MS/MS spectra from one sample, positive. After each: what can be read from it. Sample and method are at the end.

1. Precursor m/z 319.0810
123.044:28[C7H7O2+] 127.039:32[C6H7O3+] 133.028:45[C8H5O2+] 149.023:10[C8H5O3+] 151.039:68[C8H7O3+] 153.018:17[C7H5O4+] 153.055:45[C8H9O3+] 165.055:24[C9H9O3+] 179.034:39[C9H7O4+] 245.081:9[C14H13O4+ (loss of C2H2O3)] 269.044:10[C15H9O5+ (loss of CH6O2)] 286.047:22[C15H10O6+•] 301.070:76[C16H13O6+ (loss of H2O)] 319.081:100[precursor]
Call: Ion C16H15O7+, likely [M+H]+ of C16H14O7; structure open. Confidence 0.99. Energy setting: 27.5.

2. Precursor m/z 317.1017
125.060:6[C7H9O2+] 138.031:4 153.055:100[C8H9O3+] 177.055:16[C10H9O3+] 317.101:9[precursor]
Call: Ion C17H17O6+, likely [M+H]+ of C17H16O6; structure open. Class: Isoflavonoids. Confidence 0.92. Energy setting: 27.5.
Chance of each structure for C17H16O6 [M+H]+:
  Melilotocarpan D, COc1ccc2c(c1O)OC1c3ccc(OC)c(O)c3OCC21 0.06
  COc1cc2c(cc1O)OCC1c3ccc(OC)c(O)c3OC21 0.05
  not listed 0.89

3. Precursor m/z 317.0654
123.044:4[C7H7O2+] 150.031:3 153.018:20[C7H5O4+] 168.006:2 186.016:7[C7H6O6+•] 191.034:3[C10H7O4+] 204.042:3 205.049:5[C11H9O4+] 213.055:2[C13H9O3+] 229.049:34[C13H9O4+ (loss of C3H4O3)] 257.044:24[C14H9O5+ (loss of C2H4O2)] 285.039:6[C15H9O6+ (loss of CH4O)] 302.042:10[C15H10O7+•] 317.065:100[precursor]
Call: The ion is C16H13O7+. Confidence 1.00. Energy setting: 27.5.

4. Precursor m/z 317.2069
70.019:4 72.081:13[C4H10N+] 84.081:8[C5H10N+] 85.029:5[C4H5O2+] 97.065:5[C6H9O+] 98.097:4[C6H12N+] 114.092:11[C6H12NO+] 132.102:31[C6H14NO2+] 138.055:5[C7H8NO2+] 142.086:6[C7H12NO2+] 156.065:9[C7H10NO3+] 214.144:7[C11H20NO3+] 299.196:25[C15H27N2O4+ (loss of H2O)] 317.207:100[precursor]
Call: Tentative composition C15H29N2O5+. Confidence 0.83. Energy setting: 27.5.

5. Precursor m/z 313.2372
67.055:80[C5H7+] 69.071:44[C5H9+] 71.050:44[C4H7O+] 79.055:60[C6H7+] 81.071:100[C6H9+] 91.055:39[C7H7+] 93.070:73[C7H9+] 95.086:92[C7H11+] 107.086:62[C8H11+] 121.101:51[C9H13+] 135.117:38[C10H15+] 173.132:44 277.216:89[C18H29O2+ (loss of 2 H2O)] 298.107:61
Call: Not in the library, but it fragments like FA 18:2;O offset by +15.9949 = +O. 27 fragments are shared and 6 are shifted. Formula C18H32O4, [M+H]+. The link is tentative. Energy setting: 27.5.

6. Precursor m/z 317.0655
105.034:2[C7H5O+] 150.031:4 153.018:22[C7H5O4+] 191.034:3[C10H7O4+] 201.055:2[C12H9O3+] 203.034:2[C11H7O4+] 204.042:3 205.049:6[C11H9O4+] 213.055:2[C13H9O3+] 229.049:34[C13H9O4+ (loss of C3H4O3)] 257.044:24[C14H9O5+ (loss of C2H4O2)] 285.039:7[C15H9O6+ (loss of CH4O)] 302.042:11 317.065:100[precursor]
Call: Level 3: related to the [M+H]+ ion of Bracteatin, O=C1C(=Cc2cc(O)c(O)c(O)c2)Oc2cc(O)cc(O)c21, with +CH2 (+14.0157 Da). 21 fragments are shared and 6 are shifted. That gives C16H12O7 ([M+H]+). Treat the relationship as a lead only. Energy setting: 27.5.

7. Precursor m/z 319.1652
94.066:11[C6H8N+] 110.060:5[C6H8NO+] 146.060:9[C9H8NO+] 147.044:6[C9H7O2+] 148.076:10[C9H10NO+] 160.076:16[C10H10NO+] 162.091:6[C10H12NO+] 173.084:7[C11H11NO+•] 200.107:8[C13H14NO+] 201.115:6[C13H15NO+•] 241.133:5[C15H17N2O+ (loss of C2H6O3)] 259.144:33[C15H19N2O2+ (loss of C2H4O2)] 301.154:16[C17H21N2O3+ (loss of H2O)] 319.165:100[precursor]
Call: Ion C17H23N2O4+, likely [M+H]+ of C17H22N2O4; structure open. Confidence 0.84. Energy setting: 27.5.

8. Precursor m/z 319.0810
123.044:45[C7H7O2+] 127.039:20[C6H7O3+] 133.028:13[C8H5O2+] 138.031:12[C7H6O3+•] 151.039:100[C8H7O3+] 153.018:23[C7H5O4+] 153.054:52[C8H9O3+] 169.049:9[C8H9O4+] 179.034:38[C9H7O4+] 285.039:16[C15H9O6+ (loss of CH6O)] 286.047:17[C15H10O6+•] 291.086:10[C15H15O6+ (loss of CO)] 301.070:23[C16H13O6+ (loss of H2O)] 319.081:91[precursor]
Call: Ion C16H15O7+, likely [M+H]+ of C16H14O7; structure open. Confidence 1.00. Energy setting: 27.5.

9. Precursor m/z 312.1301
133.051:5[C6H5N4+] 150.077:100[C6H8N5+] 312.130:18[precursor]
Call: Ion C12H18N5O5+, likely [M+H]+ of C12H17N5O5; structure open. Confidence 0.97. Energy setting: 27.5.

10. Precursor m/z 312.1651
61.029:9[C2H5O2+] 69.034:16[C4H5O+] 69.071:11[C5H9+] 81.034:8[C5H5O+] 85.029:100[C4H5O2+] 87.081:21[C5H11O+] 91.039:9[C3H7O3+] 97.029:21[C5H5O2+] 109.029:8[C6H5O2+] 127.039:26[C6H7O3+] 133.086:6[C6H13O3+] 145.049:48[C6H9O4+] 163.060:17[C6H11O5+] 250.108:8
Call: Ion C12H26NO8+, likely [M+NH4]+ of C12H22O8; structure open. Confidence 0.97. Energy setting: 27.5.

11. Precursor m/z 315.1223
68.998:5 81.070:6 91.055:7[C7H7+] 95.050:5[C6H7O+] 121.065:8[C8H9O+] 123.044:100[C7H7O2+] 123.080:9[C8H11O+] 149.060:24[C9H9O2+] 151.075:14[C9H11O2+] 161.060:7[C10H9O2+] 163.075:5 179.070:74[C10H11O3+] 283.096:13 315.123:10[precursor]
Call: Level 3: related to the [M+H]+ ion of Dalosirvat, O=C(CCC(=O)c1ccc2c(c1)OCCO2)c1ccccc1, with +H2O (+18.0106 Da). 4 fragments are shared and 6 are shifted. That gives C18H19O5+. The formula is firmer than the structure. Energy setting: 27.5.

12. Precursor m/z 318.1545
69.034:4[C4H5O+] 72.082:6[C4H10N+] 85.029:7[C4H5O2+] 110.060:5[C6H8NO+] 126.091:7[C7H12NO+] 138.091:19[C8H12NO+] 147.044:5[C9H7O2+] 156.102:100[C8H14NO2+] 318.154:4[precursor]
Call: Ion C14H24NO7+, likely [M+H]+ of C14H23NO7; structure open. Confidence 0.97. Energy setting: 27.5.

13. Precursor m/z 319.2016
70.066:4[C4H8N+] 72.082:3[C4H10N+] 85.029:3[C4H5O2+] 97.029:2[C5H5O2+] 98.097:6[C6H12N+] 116.071:2[C5H10NO2+] 134.096:3[C9H12N+] 136.112:2[C9H14N+] 158.081:3[C7H12NO3+] 166.086:20[C9H12NO2+] 273.194:2 275.212:7[C17H27N2O+ (loss of CO2)] 301.191:14[C18H25N2O2+ (loss of H2O)] 319.201:100[precursor]
Call: Ion C18H27N2O3+, likely [M+H]+ of C18H26N2O3; structure open. Confidence 0.76. Energy setting: 27.5.
Chance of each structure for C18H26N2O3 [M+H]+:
  CC1CC2CC(NC(=O)C(=O)O)=C3CCCN4CCCC2C34C1 0.08
  O=C1OC23CC(O)C(CC2=C1C1CCCCN1)N1CCCCC13 0.05
  not listed 0.87

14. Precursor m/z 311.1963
70.066:2[C4H8N+] 72.082:2[C4H10N+] 82.066:1[C5H8N+] 84.081:2[C5H10N+] 96.081:3[C6H10N+] 98.097:1[C6H12N+] 112.076:2[C6H10NO+] 114.092:11[C6H12NO+] 144.102:2[C7H14NO2+] 164.107:2[C10H14NO+] 261.160:2[C15H21N2O2+ (loss of CH6O2)] 279.170:5[C15H23N2O3+ (loss of CH4O)] 293.186:11[C16H25N2O3+ (loss of H2O)] 311.196:100[precursor]
Call: Ion C16H27N2O4+, likely [M+H]+ of C16H26N2O4; structure open. Confidence 0.96. Energy setting: 27.5.
Chance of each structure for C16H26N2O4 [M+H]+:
  3-beta-,4-alpha-Dihydroxy-13-beta-methoxylupanine, COC1CCN2CC3CC(CN4C(=O)C(O)C(O)CC34)C2C1 0.07
  COC1CCN2CC3CC(CN4C(=O)CC(O)CC34)C2C1O (in silico) 0.05
  not listed 0.88

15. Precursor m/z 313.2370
55.055:30[C4H7+] 67.055:53[C5H7+] 69.071:43[C5H9+] 79.055:23[C6H7+] 81.071:54[C6H9+] 83.086:28[C6H11+] 93.070:48[C7H9+] 95.086:100[C7H11+] 105.070:22[C8H9+] 107.086:34[C8H11+] 109.102:23[C8H13+] 113.096:35[C7H13O+] 277.217:67[C18H29O2+ (loss of 2 H2O)] 298.107:37
Call: The ion is C18H33O4+. Confidence 1.00. Energy setting: 27.5.

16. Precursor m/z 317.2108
67.055:43[C5H7+] 81.071:26[C6H9+] 88.076:18 95.050:23[C6H7O+] 107.086:36[C8H11+] 109.101:71[C8H13+] 119.086:46[C9H11+] 123.081:21[C8H11O+] 137.096:62[C9H13O+] 151.075:52[C9H11O2+] 189.127:23[C13H17O+] 207.138:22[C13H19O2+] 256.263:39 317.211:100[precursor]
Call: The ion is best explained as C20H29O3+. Energy setting: 27.5.

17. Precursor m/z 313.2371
55.055:47[C4H7+] 67.055:68[C5H7+] 79.055:40[C6H7+] 81.071:88[C6H9+] 93.070:54[C7H9+] 95.086:53[C7H11+] 105.070:40[C8H9+] 107.086:39[C8H11+] 123.044:55[C7H7O2+] 277.216:100[C18H29O2+ (loss of 2 H2O)] 295.228:42 298.049:49 298.107:97 299.115:61
Call: The ion is C18H33O4+. Confidence 1.00. Energy setting: 27.5.

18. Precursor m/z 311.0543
81.034:6[C5H5O+] 89.039:2[C7H5+] 109.029:10[C6H5O2+] 117.034:1[C8H5O+] 135.044:3 137.023:4[C7H5O3+] 153.070:2 177.018:5[C9H5O4+] 181.065:2[C13H9O+] 195.029:18[C9H7O5+] 227.070:2[C14H11O3+ (loss of C3O3)] 255.065:1[C15H11O4+ (loss of C2O2)] 293.044:2[C17H9O5+ (loss of H2O)] 311.055:100[precursor]
Call: The ion is C17H11O6+. Confidence 0.99. Energy setting: 27.5.

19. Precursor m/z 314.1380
56.966:4 69.034:6[C4H5O+] 76.076:6[C3H10NO+] 84.081:4[C5H10N+] 85.029:11[C4H5O2+] 97.029:5[C5H5O2+] 138.055:9[C7H8NO2+] 151.075:9[C9H11O2+] 152.071:6[C8H10NO2+] 164.071:6[C9H10NO2+] 286.040:5 298.107:47[C17H16NO4+ (loss of CH4)] 299.115:28[C17H17NO4+•] 314.138:100[precursor]
Call: Tentative composition C18H20NO4+. Confidence 0.85. Energy setting: 27.5.

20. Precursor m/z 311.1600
110.060:100[C6H8NO+] 140.071:30[C7H10NO2+] 293.149:16[C15H21N2O4+ (loss of H2O)] 311.160:26[precursor]
Call: The ion is C15H23N2O5+. Confidence 0.98. Energy setting: 27.5.

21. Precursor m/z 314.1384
58.066:57[C3H8N+] 107.050:24[C7H7O+] 137.060:4[C8H9O2+] 143.050:2[C10H7O+] 145.065:2[C10H9O+] 151.075:10[C9H11O2+] 175.075:6[C11H11O2+] 237.090:4[C16H13O2+ (loss of C2H7NO2)] 269.117:9[C17H17O3+ (loss of CH3NO)] 271.133:4[C17H19O3+ (loss of HNCO)] 298.107:37[C17H16NO4+ (loss of CH4)] 299.115:38[C17H17NO4+•] 314.139:100[precursor]
Call: The ion is C18H20NO4+. Confidence 0.99. Energy setting: 27.5.

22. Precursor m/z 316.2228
69.071:7[C5H9+] 86.097:100[C5H12N+] 132.102:9[C6H14NO2+] 157.134:32[C8H17N2O+] 185.128:29[C9H17N2O2+] 203.139:11[C9H19N2O3+] 229.049:4 301.066:23
Call: Ion C15H30N3O4+, likely [M+H]+ of C15H29N3O4; structure open. Confidence 0.96. Energy setting: 27.5.
Chance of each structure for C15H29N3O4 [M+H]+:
  Leu-Ala-Leu, CC(C)CC(N)C(=O)NC(C)C(=O)NC(CC(C)C)C(=O)O 0.13
  not listed 0.87

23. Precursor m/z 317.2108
67.055:45[C5H7+] 81.070:24[C6H9+] 93.071:20[C7H9+] 95.050:23[C6H7O+] 107.086:35[C8H11+] 109.065:19[C7H9O+] 109.101:75[C8H13+] 119.086:48[C9H11+] 123.081:22[C8H11O+] 137.096:64[C9H13O+] 151.075:56[C9H11O2+] 189.127:27[C13H17O+] 207.138:21[C13H19O2+] 317.211:100[precursor]
Call: The ion is C20H29O3+. Confidence 1.00. Energy setting: 27.5.

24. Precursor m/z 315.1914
70.066:6[C4H8N+] 84.081:5[C5H10N+] 100.076:6[C5H10NO+] 112.076:4[C6H10NO+] 114.092:5[C6H12NO+] 125.060:6[C7H9O2+] 130.086:7[C6H12NO2+] 150.091:5[C9H12NO+] 223.144:8[C12H19N2O2+ (loss of C3H8O3)] 251.175:8[C14H23N2O2+ (loss of CH2O2 + H2O)] 267.170:5[C14H23N2O3+ (loss of CH4O2)] 279.170:5[C15H23N2O3+ (loss of 2 H2O)] 297.181:25[C15H25N2O4+ (loss of H2O)] 315.191:100[precursor]
Call: Tentative composition C15H27N2O5+. Confidence 0.90. Energy setting: 27.5.

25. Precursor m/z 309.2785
67.055:33[C5H7+] 69.071:33[C5H9+] 81.070:100[C6H9+] 85.065:33[C5H9O+] 93.070:33[C7H9+] 95.086:84[C7H11+] 99.081:28[C6H11O+] 107.086:39[C8H11+] 109.101:62[C8H13+] 121.101:28[C9H13+] 123.117:35[C9H15+] 149.132:28[C11H17+] 291.268:26[C20H35O+ (loss of H2O)] 309.278:32[precursor]
Call: The ion is C20H37O2+. Class: Fatty Acyls. Confidence 1.00. Energy setting: 27.5.

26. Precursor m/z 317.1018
123.044:5[C7H7O2+] 125.060:6[C7H9O2+] 138.031:5 153.055:100[C8H9O3+] 177.055:19[C10H9O3+] 317.102:10[precursor]
Call: Ion C17H17O6+, likely [M+H]+ of C17H16O6; structure open. Class: Isoflavonoids. Confidence 0.89. Energy setting: 27.5.
Chance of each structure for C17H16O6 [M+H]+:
  Melilotocarpan D, COc1ccc2c(c1O)OC1c3ccc(OC)c(O)c3OCC21 0.06
  COc1cc2c(cc1O)OCC1c3ccc(OC)c(O)c3OC21 0.05
  not listed 0.89

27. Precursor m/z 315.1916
61.029:8[C2H5O2+] 69.034:16[C4H5O+] 73.029:8[C3H5O2+] 84.081:8[C5H10N+] 85.029:28[C4H5O2+] 97.029:9[C5H5O2+] 119.019:8 127.039:12[C6H7O3+] 144.998:10 164.071:24[C9H10NO2+] 279.170:19[C15H23N2O3+ (loss of 2 H2O)] 286.040:10 297.181:22[C15H25N2O4+ (loss of H2O)] 315.191:100[precursor]
Call: Tentative composition C15H27N2O5+. Confidence 0.64. Energy setting: 27.5.

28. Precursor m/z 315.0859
137.023:6[C7H5O3+] 197.060:10[C13H9O2+] 212.046:9[C13H8O3+•] 225.054:8[C14H9O3+ (loss of C3H6O3)] 226.062:12[C14H10O3+•] 227.070:5[C14H11O3+ (loss of C3H4O3)] 240.042:5[C14H8O4+•] 253.049:4[C15H9O4+ (loss of C2H6O2)] 254.057:8[C15H10O4+•] 255.065:17[C15H11O4+ (loss of C2H4O2)] 282.052:9[C16H10O5+•] 283.060:9[C16H11O5+ (loss of CH4O)] 300.062:8[C16H12O6+•] 315.086:100[precursor]
Call: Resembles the [M+H]+ spectrum of 4,6-dihydroxy-2-[(4-hydroxy-3,5-dimethoxyphenyl)methylidene]-1-benzofuran-3-one (COc1cc(C=C2Oc3cc(O)cc(O)c3C2=O)cc(OC)c1O, m/z 331.0812); the precursor differs by -O. (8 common, 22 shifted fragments) Ion C17H15O6+, neutral C17H14O6. Probably one oxygen fewer (a deoxy form); the site is not known. Treat the relationship as a lead only. Energy setting: 27.5.

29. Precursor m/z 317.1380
91.055:7[C7H7+] 95.050:5[C6H7O+] 105.070:14[C8H9+] 123.044:95[C7H7O2+] 135.080:5[C9H11O+] 149.060:17[C9H9O2+] 161.096:5[C11H13O+] 162.067:6 163.075:32[C10H11O2+] 177.091:69[C11H13O2+] 181.086:22[C10H13O3+] 189.091:9[C12H13O2+] 299.128:100[C18H19O4+ (loss of H2O)] 300.131:8
Call: The ion is C18H21O5+. Confidence 1.00. Energy setting: 27.5.

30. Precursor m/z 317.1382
91.055:6[C7H7+] 95.050:6[C6H7O+] 105.070:15[C8H9+] 121.065:6[C8H9O+] 123.044:95[C7H7O2+] 135.081:5[C9H11O+] 149.060:18[C9H9O2+] 162.068:5 163.075:32[C10H11O2+] 177.091:69[C11H13O2+] 181.086:24[C10H13O3+] 189.091:9[C12H13O2+] 299.128:100[C18H19O4+ (loss of H2O)] 300.131:7
Call: The ion is C18H21O5+. Confidence 1.00. Energy setting: 27.5.

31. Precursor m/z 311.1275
137.060:97[C8H9O2+] 161.060:14[C10H9O2+] 187.075:32[C12H11O2+] 190.078:21[C15H10+•] 191.085:43[C15H11+] 218.073:15[C16H10O+•] 219.080:62[C16H11O+ (loss of C3H8O3)] 236.083:14[C16H12O2+•] 247.075:24[C17H11O2+ (loss of C2H8O2)] 251.107:89[C17H15O2+ (loss of C2H4O2)] 264.077:10[C17H12O3+•] 279.101:81[C18H15O3+ (loss of CH4O)] 281.080:11[C17H13O4+ (loss of C2H6)] 311.127:100[precursor]
Call: The ion is C19H19O4+. Confidence 1.00. Energy setting: 27.5.

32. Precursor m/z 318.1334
80.050:31[C5H6N+] 106.066:8[C7H8N+] 108.045:100[C6H6NO+] 120.045:13[C7H6NO+] 134.060:32[C8H8NO+] 146.060:7[C9H8NO+] 149.060:7[C9H9O2+] 153.055:14[C8H9O3+] 164.070:9[C9H10NO2+] 167.070:11[C9H11O3+] 177.055:7[C10H9O3+] 191.070:13[C11H11O3+] 192.078:14[C11H12O3+•] 209.081:20[C11H13O4+]
Call: Ion C17H20NO5+, likely [M+H]+ of C17H19NO5; structure open. Confidence 0.98. Energy setting: 27.5.
Chance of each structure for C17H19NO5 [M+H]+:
  COc1cc(C2Nc3ccccc3OC2CO)cc(OC)c1O (in silico) 0.19
  not listed 0.81

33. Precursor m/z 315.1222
81.071:5 91.055:5[C7H7+] 95.050:5[C6H7O+] 121.065:8[C8H9O+] 123.044:100[C7H7O2+] 123.080:9[C8H11O+] 149.060:25[C9H9O2+] 151.075:13[C9H11O2+] 161.060:4[C10H9O2+] 163.075:5 179.070:69[C10H11O3+] 283.096:8 315.123:5[precursor]
Call: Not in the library, but it fragments like Dalosirvat (O=C(CCC(=O)c1ccc2c(c1)OCCO2)c1ccccc1) offset by +18.0106 = +H2O. 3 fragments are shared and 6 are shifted. Ion formula C18H19O5+. The formula is firmer than the structure. Energy setting: 27.5.

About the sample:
Species named by the depositors: Ormosia hosiei
MS platform: Q Exactive
Study: Reference metabolome of Ormosia hosiei, several tissues, redundant spectra removed
